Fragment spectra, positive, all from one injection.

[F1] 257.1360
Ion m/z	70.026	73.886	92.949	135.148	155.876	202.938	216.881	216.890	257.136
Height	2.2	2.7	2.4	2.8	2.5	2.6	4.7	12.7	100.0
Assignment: Unknown. RT = 1435 s

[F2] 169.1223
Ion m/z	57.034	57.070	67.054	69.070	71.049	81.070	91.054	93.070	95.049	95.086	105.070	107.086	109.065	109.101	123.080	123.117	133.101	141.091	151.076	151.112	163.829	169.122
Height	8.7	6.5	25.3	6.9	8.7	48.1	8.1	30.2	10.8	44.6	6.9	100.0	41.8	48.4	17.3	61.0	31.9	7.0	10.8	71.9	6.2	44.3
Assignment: Ion C10H17O2+, likely [M+H]+ of C10H16O2; structure open. RT = 1346 s.
Fragment ions: 57.034 C3H5O+ (C7H12O lost); 57.070 C4H9+ (C6H8O2 lost); 67.054 C5H7+ (C5H10O2 lost); 69.070 C5H9+ (C5H8O2 lost); 71.049 C4H7O+ (C6H10O lost); 81.070 C6H9+ (C4H8O2 lost); 91.054 C7H7+ (C3H10O2 lost); 93.070 C7H9+ (C3H8O2 lost); 95.049 C6H7O+ (C4H10O lost); 95.086 C7H11+ (C3H6O2 lost); 105.070 C8H9+ (C2H8O2 lost); 107.086 C8H11+ (C2H6O2 lost); 109.065 C7H9O+ (C3H8O lost); 109.101 C8H13+ (C2H4O2 lost); 123.080 C8H11O+ (C2H6O lost); 123.117 C9H15+ (CH2O2 lost); 133.101 C10H13+ (2 H2O lost); 141.091 C8H13O2+ (C2H4 lost); 151.112 C10H15O+ (H2O lost); 169.122 C10H17O2+ precursor

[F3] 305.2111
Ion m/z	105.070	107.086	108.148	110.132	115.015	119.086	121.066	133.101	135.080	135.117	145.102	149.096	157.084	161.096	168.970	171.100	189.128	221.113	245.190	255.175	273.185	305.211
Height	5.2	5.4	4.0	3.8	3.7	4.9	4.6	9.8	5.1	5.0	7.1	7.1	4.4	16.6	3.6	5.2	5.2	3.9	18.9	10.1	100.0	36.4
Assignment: Composition C19H29O3+; not identified further. RT = 1341 s.
Fragment ions: 105.070 C8H9+; 107.086 C8H11+ (C11H18O3 lost); 119.086 C9H11+ (C10H18O3 lost); 133.101 C10H13+ (C9H16O3 lost); 135.080 C9H11O+ (C10H18O2 lost); 135.117 C10H15+ (C9H14O3 lost); 145.102 C11H13+ (C8H16O3 lost); 149.096 C10H13O+ (C9H16O2 lost); 161.096 C11H13O+ (C8H16O2 lost); 189.128 C13H17O+ (C6H12O2 lost); 245.190 C17H25O+ (C2H4O2 lost); 255.175 C18H23O+ (CH6O2 lost); 273.185 C18H25O2+ (CH4O lost); 305.211 C19H29O3+ precursor
Structure candidates for C19H28O3 [M+H]+, most likely first: CCC=CC=C1C(=O)C=CC1CCCCCCCC(=O)OC, p=0.15; CCC1C=CC(=O)C1=CC=CCCCCCCCC(=O)OC, p=0.03; something else, p=0.82

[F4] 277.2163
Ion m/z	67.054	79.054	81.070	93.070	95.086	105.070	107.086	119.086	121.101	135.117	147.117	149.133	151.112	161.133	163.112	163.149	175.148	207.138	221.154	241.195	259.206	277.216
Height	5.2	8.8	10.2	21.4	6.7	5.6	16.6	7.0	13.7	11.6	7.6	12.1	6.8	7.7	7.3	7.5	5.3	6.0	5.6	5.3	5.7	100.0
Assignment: Composition C18H29O2+; not identified further. RT = 1440 s.
Fragment ions: 67.054 C5H7+; 79.054 C6H7+ (C12H22O2 lost); 81.070 C6H9+ (C12H20O2 lost); 93.070 C7H9+ (C11H20O2 lost); 95.086 C7H11+ (C11H18O2 lost); 105.070 C8H9+ (C10H20O2 lost); 107.086 C8H11+ (C10H18O2 lost); 119.086 C9H11+ (C9H18O2 lost); 135.117 C10H15+ (C8H14O2 lost); 147.117 C11H15+ (C7H14O2 lost); 149.133 C11H17+ (C7H12O2 lost); 151.112 C10H15O+ (C8H14O lost); 161.133 C12H17+ (C6H12O2 lost); 163.112 C11H15O+ (C7H14O lost); 163.149 C12H19+ (C6H10O2 lost); 175.148 C13H19+ (C5H10O2 lost); 207.138 C13H19O2+ (C5H10 lost); 221.154 C14H21O2+ (C4H8 lost); 241.195 C18H25+ (2 H2O lost); 259.206 C18H27O+ (H2O lost); 277.216 C18H29O2+ precursor

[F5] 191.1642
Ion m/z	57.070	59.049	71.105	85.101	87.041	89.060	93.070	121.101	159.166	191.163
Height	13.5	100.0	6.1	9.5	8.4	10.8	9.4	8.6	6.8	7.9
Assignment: Ion C10H23O3+, likely [M+H]+ of C10H22O3; structure open. RT = 1444 s.
Fragment ions: 57.070 C4H9+ (C6H14O3 lost); 59.049 C3H7O+ (C7H16O2 lost); 85.101 C6H13+ (C4H10O3 lost); 89.060 C4H9O2+ (C6H14O lost); 93.070 C7H9+ (C3H14O3 lost); 191.163 C10H23O3+ precursor

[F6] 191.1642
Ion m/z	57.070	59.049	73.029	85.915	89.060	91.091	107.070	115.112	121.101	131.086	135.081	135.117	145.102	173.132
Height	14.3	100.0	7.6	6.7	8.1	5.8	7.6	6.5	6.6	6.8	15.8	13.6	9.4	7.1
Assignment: Ion C10H23O3+, likely [M+H]+ of C10H22O3; structure open. Class: Organooxygen compounds. RT = 1381 s.
Fragment ions: 57.070 C4H9+ (C6H14O3 lost); 59.049 C3H7O+ (C7H16O2 lost); 73.029 C3H5O2+ (C7H18O lost); 89.060 C4H9O2+ (C6H14O lost); 107.070 C4H11O3+ (C6H12 lost); 115.112 C7H15O+ (C3H8O2 lost)

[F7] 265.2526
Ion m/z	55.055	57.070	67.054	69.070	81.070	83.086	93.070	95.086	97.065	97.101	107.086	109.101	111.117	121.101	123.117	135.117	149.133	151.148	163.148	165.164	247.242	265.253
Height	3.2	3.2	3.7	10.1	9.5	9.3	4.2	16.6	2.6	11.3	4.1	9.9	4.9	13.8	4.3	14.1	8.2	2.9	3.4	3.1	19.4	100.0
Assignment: Composition C18H33O+; not identified further. RT = 1419 s.
Fragment ions: 55.055 C4H7+; 57.070 C4H9+; 67.054 C5H7+ (C13H26O lost); 69.070 C5H9+ (C13H24O lost); 81.070 C6H9+ (C12H24O lost); 83.086 C6H11+ (C12H22O lost); 93.070 C7H9+ (C11H24O lost); 95.086 C7H11+ (C11H22O lost); 97.065 C6H9O+ (C12H24 lost); 97.101 C7H13+ (C11H20O lost); 107.086 C8H11+ (C10H22O lost); 109.101 C8H13+ (C10H20O lost); 111.117 C8H15+ (C10H18O lost); 123.117 C9H15+ (C9H18O lost); 135.117 C10H15+ (C8H18O lost); 149.133 C11H17+ (C7H16O lost); 151.148 C11H19+ (C7H14O lost); 163.148 C12H19+ (C6H14O lost); 165.164 C12H21+ (C6H12O lost); 247.242 C18H31+ (H2O lost); 265.253 C18H33O+ precursor

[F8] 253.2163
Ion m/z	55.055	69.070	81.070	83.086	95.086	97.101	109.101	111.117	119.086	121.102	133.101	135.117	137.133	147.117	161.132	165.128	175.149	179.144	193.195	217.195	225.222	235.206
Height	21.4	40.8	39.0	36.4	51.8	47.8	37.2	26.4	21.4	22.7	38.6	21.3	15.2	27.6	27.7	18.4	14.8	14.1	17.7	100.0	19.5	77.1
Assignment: Composition C16H29O2+; not identified further. RT = 1367 s.
Fragment ions: 55.055 C4H7+ (C12H22O2 lost); 69.070 C5H9+ (C11H20O2 lost); 81.070 C6H9+ (C10H20O2 lost); 83.086 C6H11+ (C10H18O2 lost); 95.086 C7H11+ (C9H18O2 lost); 97.101 C7H13+ (C9H16O2 lost); 109.101 C8H13+ (C8H16O2 lost); 111.117 C8H15+ (C8H14O2 lost); 119.086 C9H11+ (C7H18O2 lost); 133.101 C10H13+ (C6H16O2 lost); 135.117 C10H15+ (C6H14O2 lost); 137.133 C10H17+ (C6H12O2 lost); 165.128 C11H17O+ (C5H12O lost); 175.149 C13H19+ (C3H10O2 lost); 179.144 C12H19O+ (C4H10O lost); 193.195 C14H25+ (C2H4O2 lost); 217.195 C16H25+ (2 H2O lost); 225.222 C15H29O+ (CO lost); 235.206 C16H27O+ (H2O lost)

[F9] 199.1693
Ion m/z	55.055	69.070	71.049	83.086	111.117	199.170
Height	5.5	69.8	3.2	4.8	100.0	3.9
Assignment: Composition C12H23O2+; not identified further. RT = 1398 s.
Fragment ions: 55.055 C4H7+ (C8H16O2 lost); 69.070 C5H9+ (C7H14O2 lost); 83.086 C6H11+ (C6H12O2 lost); 111.117 C8H15+ (C4H8O2 lost); 199.170 C12H23O2+ precursor

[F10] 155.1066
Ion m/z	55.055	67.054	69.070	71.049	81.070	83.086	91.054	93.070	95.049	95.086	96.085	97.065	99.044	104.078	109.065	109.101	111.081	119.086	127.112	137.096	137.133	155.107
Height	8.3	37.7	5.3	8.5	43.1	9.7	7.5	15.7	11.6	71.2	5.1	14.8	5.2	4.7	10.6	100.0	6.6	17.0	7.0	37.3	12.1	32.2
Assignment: Ion C9H15O2+, likely [M+H]+ of C9H14O2; structure open. RT = 1348 s.
Fragment ions: 55.055 C4H7+ (C5H8O2 lost); 67.054 C5H7+ (C4H8O2 lost); 69.070 C5H9+ (C4H6O2 lost); 71.049 C4H7O+ (C5H8O lost); 81.070 C6H9+ (C3H6O2 lost); 83.086 C6H11+ (C3H4O2 lost); 91.054 C7H7+ (C2H8O2 lost); 93.070 C7H9+ (C2H6O2 lost); 95.049 C6H7O+ (C3H8O lost); 95.086 C7H11+ (C2H4O2 lost); 97.065 C6H9O+ (C3H6O lost); 99.044 C5H7O2+ (C4H8 lost); 109.065 C7H9O+ (C2H6O lost); 109.101 C8H13+ (CH2O2 lost); 111.081 C7H11O+ (C2H4O lost); 119.086 C9H11+ (2 H2O lost); 127.112 C8H15O+ (CO lost); 137.096 C9H13O+ (H2O lost); 155.107 C9H15O2+ precursor
Structure candidates for C9H14O2 [M+H]+, most likely first: 5-pent-1-enyloxolan-2-one, CCCC=CC1CCC(=O)O1, p=0.18; something else, p=0.82

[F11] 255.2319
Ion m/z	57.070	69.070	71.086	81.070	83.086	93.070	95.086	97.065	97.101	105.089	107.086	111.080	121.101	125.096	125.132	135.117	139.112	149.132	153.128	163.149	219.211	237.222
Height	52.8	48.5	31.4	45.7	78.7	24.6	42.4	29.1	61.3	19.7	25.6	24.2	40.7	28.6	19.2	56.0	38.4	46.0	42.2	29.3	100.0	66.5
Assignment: Composition C16H31O2+; not identified further. Class: Fatty Acyls. RT = 1395 s.
Fragment ions: 57.070 C4H9+ (C12H22O2 lost); 69.070 C5H9+ (C11H22O2 lost); 71.086 C5H11+ (C11H20O2 lost); 81.070 C6H9+ (C10H22O2 lost); 83.086 C6H11+ (C10H20O2 lost); 93.070 C7H9+ (C9H22O2 lost); 95.086 C7H11+ (C9H20O2 lost); 97.065 C6H9O+ (C10H22O lost); 97.101 C7H13+ (C9H18O2 lost); 107.086 C8H11+ (C8H20O2 lost); 111.080 C7H11O+ (C9H20O lost); 125.096 C8H13O+ (C8H18O lost); 125.132 C9H17+ (C7H14O2 lost); 135.117 C10H15+ (C6H16O2 lost); 139.112 C9H15O+ (C7H16O lost); 153.128 C10H17O+ (C6H14O lost); 219.211 C16H27+ (2 H2O lost); 237.222 C16H29O+ (H2O lost)

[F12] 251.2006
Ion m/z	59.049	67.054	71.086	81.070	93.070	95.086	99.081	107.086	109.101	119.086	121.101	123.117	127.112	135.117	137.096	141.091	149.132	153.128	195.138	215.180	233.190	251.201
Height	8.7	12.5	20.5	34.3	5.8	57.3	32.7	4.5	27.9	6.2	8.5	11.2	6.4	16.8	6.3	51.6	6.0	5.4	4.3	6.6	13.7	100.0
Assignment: Composition C16H27O2+; not identified further. RT = 1382 s.
Fragment ions: 59.049 C3H7O+ (C13H20O lost); 67.054 C5H7+ (C11H20O2 lost); 71.086 C5H11+ (C11H16O2 lost); 81.070 C6H9+ (C10H18O2 lost); 93.070 C7H9+ (C9H18O2 lost); 95.086 C7H11+ (C9H16O2 lost); 99.081 C6H11O+ (C10H16O lost); 107.086 C8H11+ (C8H16O2 lost); 109.101 C8H13+ (C8H14O2 lost); 119.086 C9H11+ (C7H16O2 lost); 123.117 C9H15+ (C7H12O2 lost); 127.112 C8H15O+ (C8H12O lost); 135.117 C10H15+ (C6H12O2 lost); 137.096 C9H13O+ (C7H14O lost); 141.091 C8H13O2+ (C8H14 lost); 149.132 C11H17+ (C5H10O2 lost); 153.128 C10H17O+ (C6H10O lost); 195.138 C12H19O2+ (C4H8 lost); 215.180 C16H23+ (2 H2O lost); 233.190 C16H25O+ (H2O lost); 251.201 C16H27O2+ precursor

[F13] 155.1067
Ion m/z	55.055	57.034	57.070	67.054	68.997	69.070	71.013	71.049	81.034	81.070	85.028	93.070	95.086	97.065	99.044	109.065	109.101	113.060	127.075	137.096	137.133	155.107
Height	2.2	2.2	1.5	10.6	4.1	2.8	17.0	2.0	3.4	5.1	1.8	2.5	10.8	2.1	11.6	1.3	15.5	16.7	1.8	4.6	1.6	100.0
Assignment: Composition C9H15O2+; not identified further. RT = 1385 s.
Fragment ions: 55.055 C4H7+ (C5H8O2 lost); 57.034 C3H5O+ (C6H10O lost); 57.070 C4H9+ (C5H6O2 lost); 67.054 C5H7+ (C4H8O2 lost); 68.997 C3HO2+ (C6H14 lost); 69.070 C5H9+ (C4H6O2 lost); 71.013 C3H3O2+ (C6H12 lost); 71.049 C4H7O+ (C5H8O lost); 81.034 C5H5O+ (C4H10O lost); 81.070 C6H9+ (C3H6O2 lost); 85.028 C4H5O2+ (C5H10 lost); 93.070 C7H9+ (C2H6O2 lost); 95.086 C7H11+ (C2H4O2 lost); 97.065 C6H9O+ (C3H6O lost); 99.044 C5H7O2+ (C4H8 lost); 109.065 C7H9O+ (C2H6O lost); 109.101 C8H13+ (CH2O2 lost); 113.060 C6H9O2+ (C3H6 lost); 127.075 C7H11O2+ (C2H4 lost); 137.096 C9H13O+ (H2O lost); 155.107 C9H15O2+ precursor

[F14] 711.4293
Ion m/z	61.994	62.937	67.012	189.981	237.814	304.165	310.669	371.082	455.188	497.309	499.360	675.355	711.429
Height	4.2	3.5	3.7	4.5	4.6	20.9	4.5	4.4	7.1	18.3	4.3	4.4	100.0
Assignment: No confident match or formula. RT = 1458 s

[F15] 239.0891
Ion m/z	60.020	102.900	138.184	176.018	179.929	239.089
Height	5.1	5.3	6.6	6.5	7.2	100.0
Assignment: No annotation. RT = 1389 s

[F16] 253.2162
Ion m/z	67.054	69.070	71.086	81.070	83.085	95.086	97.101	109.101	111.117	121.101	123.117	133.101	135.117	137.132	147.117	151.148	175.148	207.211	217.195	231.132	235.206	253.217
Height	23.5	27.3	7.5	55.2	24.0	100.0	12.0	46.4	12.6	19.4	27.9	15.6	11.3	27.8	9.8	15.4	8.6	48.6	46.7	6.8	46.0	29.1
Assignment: Composition C16H29O2+; not identified further. RT = 1451 s.
Fragment ions: 67.054 C5H7+ (C11H22O2 lost); 69.070 C5H9+ (C11H20O2 lost); 71.086 C5H11+ (C11H18O2 lost); 81.070 C6H9+ (C10H20O2 lost); 83.085 C6H11+ (C10H18O2 lost); 95.086 C7H11+ (C9H18O2 lost); 97.101 C7H13+ (C9H16O2 lost); 109.101 C8H13+ (C8H16O2 lost); 111.117 C8H15+ (C8H14O2 lost); 123.117 C9H15+ (C7H14O2 lost); 133.101 C10H13+ (C6H16O2 lost); 135.117 C10H15+ (C6H14O2 lost); 137.132 C10H17+ (C6H12O2 lost); 151.148 C11H19+ (C5H10O2 lost); 175.148 C13H19+ (C3H10O2 lost); 207.211 C15H27+ (CH2O2 lost); 217.195 C16H25+ (2 H2O lost); 235.206 C16H27O+ (H2O lost); 253.217 C16H29O2+ precursor

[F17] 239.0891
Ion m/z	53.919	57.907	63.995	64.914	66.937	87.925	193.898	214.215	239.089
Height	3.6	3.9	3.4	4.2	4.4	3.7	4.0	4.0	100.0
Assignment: Not annotated. RT = 1436 s

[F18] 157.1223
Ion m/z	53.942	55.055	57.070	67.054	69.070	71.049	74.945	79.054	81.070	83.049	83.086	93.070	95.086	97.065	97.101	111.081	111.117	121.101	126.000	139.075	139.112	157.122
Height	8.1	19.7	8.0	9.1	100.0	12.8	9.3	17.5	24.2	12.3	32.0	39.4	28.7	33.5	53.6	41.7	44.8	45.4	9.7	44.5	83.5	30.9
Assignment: Ion C9H17O2+, likely [M+H]+ of C9H16O2; structure open. Class: Lactones. RT = 1382 s.
Fragment ions: 55.055 C4H7+ (C5H10O2 lost); 57.070 C4H9+ (C5H8O2 lost); 67.054 C5H7+ (C4H10O2 lost); 69.070 C5H9+ (C4H8O2 lost); 71.049 C4H7O+ (C5H10O lost); 79.054 C6H7+ (C3H10O2 lost); 81.070 C6H9+ (C3H8O2 lost); 83.049 C5H7O+ (C4H10O lost); 83.086 C6H11+ (C3H6O2 lost); 93.070 C7H9+ (C2H8O2 lost); 95.086 C7H11+ (C2H6O2 lost); 97.065 C6H9O+ (C3H8O lost); 97.101 C7H13+ (C2H4O2 lost); 111.081 C7H11O+ (C2H6O lost); 111.117 C8H15+ (CH2O2 lost); 139.112 C9H15O+ (H2O lost); 157.122 C9H17O2+ precursor
Structure candidates for C9H16O2 [M+H]+, most likely first: Hept-trans-2-en-1-yl acetate, CCCCC=CCOC(C)=O, p=0.03; hex-2-en-1-yl propanoate, CCCC=CCOC(=O)CC, p=0.03; Delta-nonalactone, CCCCC1CCCC(=O)O1, p=0.03; Allyl hexanoate, C=CCOC(=O)CCCCC, p=0.03; something else, p=0.88

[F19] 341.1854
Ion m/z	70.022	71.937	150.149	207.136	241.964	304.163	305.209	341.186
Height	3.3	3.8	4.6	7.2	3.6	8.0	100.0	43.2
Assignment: No confident match or formula. RT = 1420 s

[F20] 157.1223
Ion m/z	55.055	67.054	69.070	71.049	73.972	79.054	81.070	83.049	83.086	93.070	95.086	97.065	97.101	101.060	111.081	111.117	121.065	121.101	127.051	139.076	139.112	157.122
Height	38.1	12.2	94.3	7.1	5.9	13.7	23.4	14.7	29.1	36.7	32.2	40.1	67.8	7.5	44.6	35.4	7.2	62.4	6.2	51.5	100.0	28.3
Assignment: Ion C9H17O2+, likely [M+H]+ of C9H16O2; structure open. RT = 1360 s.
Fragment ions: 55.055 C4H7+ (C5H10O2 lost); 67.054 C5H7+ (C4H10O2 lost); 69.070 C5H9+ (C4H8O2 lost); 71.049 C4H7O+ (C5H10O lost); 79.054 C6H7+ (C3H10O2 lost); 81.070 C6H9+ (C3H8O2 lost); 83.049 C5H7O+ (C4H10O lost); 83.086 C6H11+ (C3H6O2 lost); 93.070 C7H9+ (C2H8O2 lost); 95.086 C7H11+ (C2H6O2 lost); 97.065 C6H9O+ (C3H8O lost); 97.101 C7H13+ (C2H4O2 lost); 101.060 C5H9O2+ (C4H8 lost); 111.081 C7H11O+ (C2H6O lost); 111.117 C8H15+ (CH2O2 lost); 139.112 C9H15O+ (H2O lost); 157.122 C9H17O2+ precursor
Structure candidates for C9H16O2 [M+H]+, most likely first: Hept-trans-2-en-1-yl acetate, CCCCC=CCOC(C)=O, p=0.03; hex-2-en-1-yl propanoate, CCCC=CCOC(=O)CC, p=0.03; Delta-nonalactone, CCCCC1CCCC(=O)O1, p=0.03; Allyl hexanoate, C=CCOC(=O)CCCCC, p=0.03; something else, p=0.88

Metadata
Listed for the study as a whole: Synechococcus, environmental samples
Mass spectrometer: Q Exactive HF
Preparation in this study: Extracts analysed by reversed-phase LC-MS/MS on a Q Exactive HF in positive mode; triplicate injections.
Sample: material: algae extract; method: positive mode LC-MS/MS, Q Exactive HF
Study: DOM Interlab-LCMS 2021 - Lab24
